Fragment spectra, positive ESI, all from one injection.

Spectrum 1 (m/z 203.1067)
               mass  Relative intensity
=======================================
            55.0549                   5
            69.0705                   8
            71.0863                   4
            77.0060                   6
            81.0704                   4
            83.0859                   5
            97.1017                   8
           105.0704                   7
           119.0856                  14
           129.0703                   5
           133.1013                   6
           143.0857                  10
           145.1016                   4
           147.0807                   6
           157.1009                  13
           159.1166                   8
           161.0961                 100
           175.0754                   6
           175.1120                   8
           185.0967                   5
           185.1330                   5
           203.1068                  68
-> Composition C13H15O2+; not identified further. tR 7.3 min.
Assigned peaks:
  m/z 55.0549 C4H7+
  m/z 69.0705 C5H9+
  m/z 71.0863 C5H11+
  m/z 81.0704 C6H9+
  m/z 83.0859 C6H11+
  m/z 105.0704 C8H9+
  m/z 119.0856 C9H11+
  m/z 129.0703 C10H9+
  m/z 133.1013 C10H13+
  m/z 143.0857 C11H11+
  m/z 145.1016 C11H13+
  m/z 147.0807 C10H11O+
  m/z 157.1009 C12H13+
  m/z 159.1166 C12H15+
  m/z 161.0961 C11H13O+
  m/z 175.0754 C11H11O2+
  m/z 175.1120 C12H15O+
  m/z 185.0967 C13H13O+
  m/z 203.1068 precursor

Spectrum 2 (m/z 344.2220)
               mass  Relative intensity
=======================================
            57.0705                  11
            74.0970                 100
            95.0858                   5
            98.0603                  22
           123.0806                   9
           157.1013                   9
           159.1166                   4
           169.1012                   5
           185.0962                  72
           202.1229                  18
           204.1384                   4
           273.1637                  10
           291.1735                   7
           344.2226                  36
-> Best ion formula, uncertain: C21H30NO3+. tR 7.4 min.
Assigned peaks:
  m/z 57.0705 C4H9+
  m/z 74.0970 C4H12N+
  m/z 95.0858 C7H11+
  m/z 98.0603 C5H8NO+
  m/z 123.0806 C8H11O+
  m/z 157.1013 C12H13+
  m/z 159.1166 C12H15+
  m/z 169.1012 C13H13+
  m/z 185.0962 C13H13O+
  m/z 202.1229 C13H16NO+
  m/z 204.1384 C13H18NO+
  m/z 273.1637 C21H21+
  m/z 344.2226 precursor

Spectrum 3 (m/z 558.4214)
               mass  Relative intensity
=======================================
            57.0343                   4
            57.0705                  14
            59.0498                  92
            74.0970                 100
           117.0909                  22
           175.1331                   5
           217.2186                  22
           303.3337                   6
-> Composition C27H60NO10+; not identified further. Likely class: Organooxygen compounds. tR 7.6 min.
Assigned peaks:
  m/z 57.0343 C3H5O+
  m/z 57.0705 C4H9+
  m/z 59.0498 C3H7O+
  m/z 117.0909 C6H13O2+
  m/z 175.1331 C9H19O3+

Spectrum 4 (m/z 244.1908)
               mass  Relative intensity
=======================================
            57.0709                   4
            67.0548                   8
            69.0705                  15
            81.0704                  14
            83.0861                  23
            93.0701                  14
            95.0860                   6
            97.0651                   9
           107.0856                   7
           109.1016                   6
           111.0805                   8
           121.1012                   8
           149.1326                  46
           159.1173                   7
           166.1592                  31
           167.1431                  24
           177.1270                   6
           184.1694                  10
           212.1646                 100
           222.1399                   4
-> C13H26NO3+; most likely C13H25NO3 as [M+H]+. No structure assigned. tR 7.6 min.
Assigned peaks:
  m/z 57.0709 C4H9+
  m/z 67.0548 C5H7+
  m/z 69.0705 C5H9+
  m/z 81.0704 C6H9+
  m/z 83.0861 C6H11+
  m/z 93.0701 C7H9+
  m/z 95.0860 C7H11+
  m/z 97.0651 C6H9O+
  m/z 107.0856 C8H11+
  m/z 109.1016 C8H13+
  m/z 111.0805 C7H11O+
  m/z 121.1012 C9H13+
  m/z 149.1326 C11H17+
  m/z 159.1173 C12H15+
  m/z 166.1592 C11H20N+
  m/z 167.1431 C11H19O+
  m/z 177.1270 C12H17O+
  m/z 184.1694 C11H22NO+
  m/z 212.1646 C12H22NO2+

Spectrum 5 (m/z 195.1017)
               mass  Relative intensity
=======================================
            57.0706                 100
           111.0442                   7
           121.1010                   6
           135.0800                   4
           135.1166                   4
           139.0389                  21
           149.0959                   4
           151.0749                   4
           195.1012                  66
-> C11H15O3+; most likely C11H14O3 as [M+H]+. No structure assigned. tR 7.6 min.
Assigned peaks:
  m/z 57.0706 C4H9+
  m/z 111.0442 C6H7O2+
  m/z 121.1010 C9H13+
  m/z 135.0800 C9H11O+
  m/z 139.0389 C7H7O3+
  m/z 149.0959 C10H13O+
  m/z 151.0749 C9H11O2+
  m/z 195.1012 precursor

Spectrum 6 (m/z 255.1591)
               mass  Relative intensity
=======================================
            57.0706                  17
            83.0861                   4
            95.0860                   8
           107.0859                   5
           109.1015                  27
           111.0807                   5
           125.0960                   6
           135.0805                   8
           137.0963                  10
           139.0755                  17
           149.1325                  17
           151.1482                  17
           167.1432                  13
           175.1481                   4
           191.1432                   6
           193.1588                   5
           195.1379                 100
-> C14H23O4+; most likely C14H22O4 as [M+H]+. No structure assigned. tR 7.7 min.
Assigned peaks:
  m/z 57.0706 C4H9+
  m/z 83.0861 C6H11+
  m/z 95.0860 C7H11+
  m/z 107.0859 C8H11+
  m/z 109.1015 C8H13+
  m/z 111.0807 C7H11O+
  m/z 125.0960 C8H13O+
  m/z 135.0805 C9H11O+
  m/z 137.0963 C9H13O+
  m/z 139.0755 C8H11O2+
  m/z 149.1325 C11H17+
  m/z 151.1482 C11H19+
  m/z 167.1432 C11H19O+
  m/z 175.1481 C13H19+
  m/z 191.1432 C13H19O+
  m/z 193.1588 C13H21O+
  m/z 195.1379 C12H19O2+

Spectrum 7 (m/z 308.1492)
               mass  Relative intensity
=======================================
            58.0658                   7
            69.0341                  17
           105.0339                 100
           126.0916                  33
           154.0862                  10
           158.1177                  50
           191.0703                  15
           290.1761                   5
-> Composition C16H22NO5+; not identified further. tR 7.7 min.
Assigned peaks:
  m/z 58.0658 C3H8N+
  m/z 69.0341 C4H5O+
  m/z 105.0339 C7H5O+
  m/z 126.0916 C7H12NO+
  m/z 154.0862 C8H12NO2+
  m/z 158.1177 C8H16NO2+
  m/z 191.0703 C11H11O3+

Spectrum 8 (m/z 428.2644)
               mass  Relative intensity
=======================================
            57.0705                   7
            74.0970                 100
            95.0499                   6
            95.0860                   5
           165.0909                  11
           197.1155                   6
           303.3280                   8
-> Composition C22H38NO7+; not identified further. This ion alone may not settle the call. tR 7.8 min.
Assigned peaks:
  m/z 57.0705 C4H9+
  m/z 74.0970 C4H12N+
  m/z 95.0499 C6H7O+
  m/z 95.0860 C7H11+
  m/z 165.0909 C10H13O2+

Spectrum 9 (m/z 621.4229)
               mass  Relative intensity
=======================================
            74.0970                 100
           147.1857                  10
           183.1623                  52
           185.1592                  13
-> Unassigned. tR 8.0 min.

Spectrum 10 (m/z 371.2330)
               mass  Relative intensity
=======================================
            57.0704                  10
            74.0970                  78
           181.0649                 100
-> Best ion formula, uncertain: C22H31N2O3+. tR 8.1 min.
Assigned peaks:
  m/z 57.0704 C4H9+
  m/z 74.0970 C4H12N+
  m/z 181.0649 C13H9O+

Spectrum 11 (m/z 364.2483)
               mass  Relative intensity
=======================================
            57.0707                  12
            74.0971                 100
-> Composition C21H34NO4+; not identified further. tR 8.2 min.
Chance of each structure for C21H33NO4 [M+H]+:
  methyl 2-[2-[1-(butylamino)-1-oxooctan-3-yl]phenoxy]acetate, CCCCCC(CC(=O)NCCCC)c1ccccc1OCC(=O)OC, p=0.11
  not listed, p=0.89
Assigned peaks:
  m/z 57.0707 C4H9+
  m/z 74.0971 C4H12N+

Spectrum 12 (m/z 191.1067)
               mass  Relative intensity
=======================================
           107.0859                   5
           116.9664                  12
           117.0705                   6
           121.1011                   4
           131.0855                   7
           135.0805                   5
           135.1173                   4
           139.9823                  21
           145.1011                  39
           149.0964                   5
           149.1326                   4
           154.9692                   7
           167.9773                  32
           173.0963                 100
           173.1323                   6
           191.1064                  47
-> Composition C12H15O2+; not identified further. tR 8.2 min.
Chance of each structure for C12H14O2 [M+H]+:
  Ligustilide, CCCC=C1OC(=O)C2=C1CCC=C2, p=0.14
  not listed, p=0.86
Assigned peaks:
  m/z 107.0859 C8H11+
  m/z 117.0705 C9H9+
  m/z 121.1011 C9H13+
  m/z 131.0855 C10H11+
  m/z 135.0805 C9H11O+
  m/z 135.1173 C10H15+
  m/z 145.1011 C11H13+
  m/z 149.0964 C10H13O+
  m/z 173.0963 C12H13O+
  m/z 191.1064 precursor

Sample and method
Source given for the study: environmental samples
Instrument: Q Exactive
Setting: CTD cast seawater
Method: LC-MS/MS positive mode, Q Exactive
Material: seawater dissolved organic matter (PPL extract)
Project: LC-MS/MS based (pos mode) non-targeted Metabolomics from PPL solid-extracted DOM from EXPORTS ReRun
